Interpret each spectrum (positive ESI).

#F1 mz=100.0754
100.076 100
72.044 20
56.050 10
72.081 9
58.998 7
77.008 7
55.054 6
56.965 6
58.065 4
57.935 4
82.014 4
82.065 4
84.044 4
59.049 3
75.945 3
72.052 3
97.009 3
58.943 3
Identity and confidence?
The ion is C5H10NO+. Confidence 1.00. Eluted at 3.2 min.
Peaks:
100.076 precursor
84.044 C4H6NO+ loss of CH4
82.065 C5H8N+ loss of H2O
72.081 C4H10N+ loss of CO
72.044 C3H6NO+ loss of C2H4
59.049 C3H7O+ loss of C2H3N
58.065 C3H8N+ loss of C2H2O
56.050 C3H6N+ loss of C2H4O
55.054 C4H7+ loss of CH3NO

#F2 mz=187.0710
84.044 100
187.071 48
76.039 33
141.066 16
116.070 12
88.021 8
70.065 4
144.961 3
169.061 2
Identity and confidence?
The ion is C7H11N2O4+. Class: Carboxylic acids and derivatives. Confidence 1.00. Eluted at 3.1 min.
Peaks:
187.071 precursor
141.066 C6H9N2O2+ loss of CH2O2
116.070 C5H10NO2+ loss of C2HNO2
84.044 C4H6NO+
76.039 C2H6NO2+
Possible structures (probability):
0.28 NC(CCC(=O)O)C(=O)NCC(=O)O as [M+H-H2O]+
0.19 Pyroglutamylglycine, O=C(O)CNC(=O)C1CCC(O)=N1 as [M+H]+
0.53 none of these

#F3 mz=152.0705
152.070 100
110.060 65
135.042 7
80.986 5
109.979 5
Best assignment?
C8H10NO2+; most likely C8H9NO2 as [M+H]+. No structure assigned. Confidence 0.96. Eluted at 3.2 min.
Peaks:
152.070 precursor
110.060 C6H8NO+ loss of C2H2O
Possible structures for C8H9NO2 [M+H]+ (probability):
0.30 Acetaminophen, CC(=O)Nc1ccc(O)cc1
0.70 none of these

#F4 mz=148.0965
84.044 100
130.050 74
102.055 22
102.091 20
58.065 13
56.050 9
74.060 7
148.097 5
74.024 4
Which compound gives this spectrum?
The ion is C6H14NO3+. Class: Carboxylic acids and derivatives. Confidence 1.00. Eluted at 3.3 min.
Peaks:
148.097 precursor
102.091 C5H12NO+ loss of CH2O2
102.055 C4H8NO2+ loss of C2H6O
84.044 C4H6NO+ loss of C2H8O2
74.060 C3H8NO+ loss of C3H6O2
74.024 C2H4NO2+ loss of C4H10O
58.065 C3H8N+ loss of C3H6O3
56.050 C3H6N+ loss of C3H8O3

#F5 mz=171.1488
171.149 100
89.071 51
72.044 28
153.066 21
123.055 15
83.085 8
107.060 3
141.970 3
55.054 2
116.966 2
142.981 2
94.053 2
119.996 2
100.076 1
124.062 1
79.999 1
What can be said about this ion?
C9H19N2O+; most likely C9H18N2O as [M+H]+. No structure assigned. Confidence 0.94. Eluted at 3.1 min.
Peaks:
171.149 precursor
89.071 C3H9N2O+ loss of C6H10
83.085 C6H11+ loss of C3H8N2O
72.044 C3H6NO+ loss of C6H13N
55.054 C4H7+
Possible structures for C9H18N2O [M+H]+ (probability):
0.39 3-Cyclohexyl-1,1-dimethylurea, CN(C)C(=O)NC1CCCCC1
0.61 none of these

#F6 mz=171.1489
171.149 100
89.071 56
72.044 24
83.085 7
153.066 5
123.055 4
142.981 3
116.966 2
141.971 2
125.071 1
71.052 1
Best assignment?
C9H19N2O+; most likely C9H18N2O as [M+H]+. No structure assigned. Confidence 0.96. Eluted at 3.0 min.
Peaks:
171.149 precursor
89.071 C3H9N2O+ loss of C6H10
83.085 C6H11+ loss of C3H8N2O
72.044 C3H6NO+ loss of C6H13N
Possible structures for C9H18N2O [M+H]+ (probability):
0.40 3-Cyclohexyl-1,1-dimethylurea, CN(C)C(=O)NC1CCCCC1
0.60 none of these

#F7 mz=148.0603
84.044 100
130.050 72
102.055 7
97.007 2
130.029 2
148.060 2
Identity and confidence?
Best structure, with high confidence: glutamic acid, NC(CCC(=O)O)C(=O)O (C5H9NO4, [M+H]+). Class: Carboxylic acids and derivatives. Confidence 0.91. Eluted at 3.2 min.
Peaks:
148.060 precursor
130.050 C5H8NO3+ loss of H2O
102.055 C4H8NO2+ loss of CH2O2
84.044 C4H6NO+ loss of CH2O2 + H2O
Possible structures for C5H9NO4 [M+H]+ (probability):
0.91 glutamic acid, NC(CCC(=O)O)C(=O)O
0.09 none of these

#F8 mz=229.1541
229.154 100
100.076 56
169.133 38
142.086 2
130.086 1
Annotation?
The ion is C11H21N2O3+. Confidence 0.90. Eluted at 3.1 min.
Peaks:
229.154 precursor
169.133 C9H17N2O+ loss of C2H4O2
100.076 C5H10NO+
Possible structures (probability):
0.09 Tmap, CC(C(=O)N1CCCC1C(=O)[O-])[N+](C)(C)C as [M]+
0.06 C[N+](C)(C)CC(=O)N1CCCC1CC(=O)O as [M]+ (in silico)
0.85 none of these

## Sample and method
Sample origin: Homo sapiens
Preparation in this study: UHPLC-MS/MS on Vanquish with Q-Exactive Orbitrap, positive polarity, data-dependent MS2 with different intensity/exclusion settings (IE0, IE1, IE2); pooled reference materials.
This injection: method: LC-MS/MS positive, data-dependent MS2 setting IE2; material: cord serum
Title: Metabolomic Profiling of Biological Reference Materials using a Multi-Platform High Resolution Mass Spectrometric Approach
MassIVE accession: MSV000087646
